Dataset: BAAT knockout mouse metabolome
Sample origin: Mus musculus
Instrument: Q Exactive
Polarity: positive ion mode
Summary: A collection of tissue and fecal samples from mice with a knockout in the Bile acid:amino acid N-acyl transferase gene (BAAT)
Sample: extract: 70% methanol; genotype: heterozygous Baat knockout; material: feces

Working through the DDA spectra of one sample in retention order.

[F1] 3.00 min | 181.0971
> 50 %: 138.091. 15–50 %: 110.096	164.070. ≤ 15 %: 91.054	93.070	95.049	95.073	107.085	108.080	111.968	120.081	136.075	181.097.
Composition C9H13N2O2+; not identified further. Estimated probability 1.00.
Assigned peaks: 181.097 = precursor; 164.070 = C9H10NO2+ loss of NH3; 138.091 = C8H12NO+ loss of HNCO; 136.075 = C8H10NO+ loss of CH3NO; 110.096 = C7H12N+ loss of C2HNO2; 108.080 = C7H10N+ loss of C2H3NO2; 93.070 = C7H9+ loss of C2H4N2O2; 91.054 = C7H7+ loss of C2H6N2O2

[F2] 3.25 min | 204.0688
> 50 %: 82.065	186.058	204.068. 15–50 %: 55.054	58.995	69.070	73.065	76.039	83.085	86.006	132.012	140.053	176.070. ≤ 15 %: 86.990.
Ion formula probably C8H14NO3S+. Estimated probability 0.88.
Assigned peaks: 204.068 = precursor; 186.058 = C8H12NO2S+ loss of H2O; 140.053 = C7H10NS+ loss of CH2O2 + H2O; 132.012 = C4H6NO2S+ loss of C4H8O; 86.990 = C3H3OS+; 86.006 = C3H4NS+; 83.085 = C6H11+; 82.065 = C5H8N+; 76.039 = C2H6NO2+; 73.065 = C4H9O+; 69.070 = C5H9+; 58.995 = C2H3S+; 55.054 = C4H7+

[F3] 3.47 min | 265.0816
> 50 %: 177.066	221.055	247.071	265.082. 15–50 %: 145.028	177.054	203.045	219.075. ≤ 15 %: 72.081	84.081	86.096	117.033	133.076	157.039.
Composition C12H13N2O5+; not identified further. Estimated probability 1.00.
Assigned peaks: 265.082 = precursor; 247.071 = C12H11N2O4+ loss of H2O; 221.055 = C10H9N2O4+ loss of C2H4O; 219.075 = C11H11N2O3+ loss of CH2O2; 203.045 = C10H7N2O3+ loss of C2H6O2; 177.066 = C9H9N2O2+ loss of C3H4O3; 177.054 = C10H9O3+ loss of C2H4N2O2; 157.039 = C9H5N2O+; 145.028 = C9H5O2+; 133.076 = C8H9N2+; 117.033 = C8H5O+

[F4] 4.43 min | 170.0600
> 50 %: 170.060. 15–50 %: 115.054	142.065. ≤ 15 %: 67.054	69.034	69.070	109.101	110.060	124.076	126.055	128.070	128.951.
Composition C11H8NO+; not identified further. Estimated probability 1.00.
Possible structures (probability): 2H-indeno[1,2-c]pyrrol-4-one, O=C1c2ccccc2-c2c[nH]cc21 as [M+H]+: 0.06; Indoleacrylic acid, O=C(O)C=Cc1c[nH]c2ccccc12 as [M+H-H2O]+: 0.05; not listed: 0.89
Assigned peaks: 170.060 = precursor; 142.065 = C10H8N+ loss of CO; 115.054 = C9H7+ loss of C2HNO

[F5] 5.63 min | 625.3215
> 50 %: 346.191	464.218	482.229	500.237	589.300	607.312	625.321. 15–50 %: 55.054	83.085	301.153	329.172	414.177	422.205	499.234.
C33H45N4O8+; most likely C33H44N4O8 as [M+H]+. No structure assigned. Class: Tetrapyrroles and derivatives. Estimated probability 0.94.
Assigned peaks: 625.321 = precursor; 607.312 = C33H43N4O7+ loss of H2O; 589.300 = C33H41N4O6+ loss of 2 H2O; 500.237 = C26H34N3O7+; 499.234 = C28H35O8+; 482.229 = C26H32N3O6+; 464.218 = C26H30N3O5+; 422.205 = C24H28N3O4+; 414.177 = C22H26N2O6+•; 346.191 = C22H24N3O+; 329.172 = C18H23N3O3+•; 301.153 = C14H23NO6+•; 83.085 = C6H11+; 55.054 = C4H7+

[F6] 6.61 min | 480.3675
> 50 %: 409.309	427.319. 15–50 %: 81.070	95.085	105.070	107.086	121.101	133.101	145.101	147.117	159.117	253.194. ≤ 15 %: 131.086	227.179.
Composition C28H50NO5+; not identified further. Estimated probability 0.99.
Assigned peaks: 427.319 = C28H43O3+ loss of 2 H2O + NH3; 409.309 = C28H41O2+ loss of H9NO3; 253.194 = C19H25+; 227.179 = C17H23+; 159.117 = C12H15+; 147.117 = C11H15+; 145.101 = C11H13+; 133.101 = C10H13+; 131.086 = C10H11+; 121.101 = C9H13+; 107.086 = C8H11+; 105.070 = C8H9+; 95.085 = C7H11+; 81.070 = C6H9+

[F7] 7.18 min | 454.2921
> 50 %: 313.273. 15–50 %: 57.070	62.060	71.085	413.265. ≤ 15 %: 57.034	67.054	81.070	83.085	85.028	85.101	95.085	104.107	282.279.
Composition C21H45NO7P+; not identified further. Estimated probability 1.00.
Assigned peaks: 413.265 = C19H42O7P+ loss of C2H3N; 313.273 = C19H37O3+; 282.279 = C18H36NO+; 104.107 = C5H14NO+; 95.085 = C7H11+; 85.101 = C6H13+; 85.028 = C4H5O2+; 83.085 = C6H11+; 81.070 = C6H9+; 71.085 = C5H11+; 67.054 = C5H7+; 62.060 = C2H8NO+; 57.070 = C4H9+; 57.034 = C3H5O+

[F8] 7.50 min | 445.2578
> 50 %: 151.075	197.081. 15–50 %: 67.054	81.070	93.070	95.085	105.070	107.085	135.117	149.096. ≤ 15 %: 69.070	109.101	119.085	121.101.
Composition C26H37O6+; not identified further. Estimated probability 0.96.
Assigned peaks: 197.081 = C10H13O4+; 151.075 = C9H11O2+; 149.096 = C10H13O+; 135.117 = C10H15+; 121.101 = C9H13+; 119.085 = C9H11+; 109.101 = C8H13+; 107.085 = C8H11+; 105.070 = C8H9+; 95.085 = C7H11+; 93.070 = C7H9+; 81.070 = C6H9+; 69.070 = C5H9+; 67.054 = C5H7+

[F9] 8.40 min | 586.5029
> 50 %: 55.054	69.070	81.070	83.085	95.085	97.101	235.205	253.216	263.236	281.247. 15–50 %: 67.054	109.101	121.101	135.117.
C34H68NO6+; most likely C34H64O6 as [M+NH4]+. No structure assigned. Estimated probability 0.85.
Assigned peaks: 281.247 = C18H33O2+; 263.236 = C18H31O+; 253.216 = C16H29O2+; 235.205 = C16H27O+; 135.117 = C10H15+; 121.101 = C9H13+; 109.101 = C8H13+; 97.101 = C7H13+; 95.085 = C7H11+; 83.085 = C6H11+; 81.070 = C6H9+; 69.070 = C5H9+; 67.054 = C5H7+; 55.054 = C4H7+
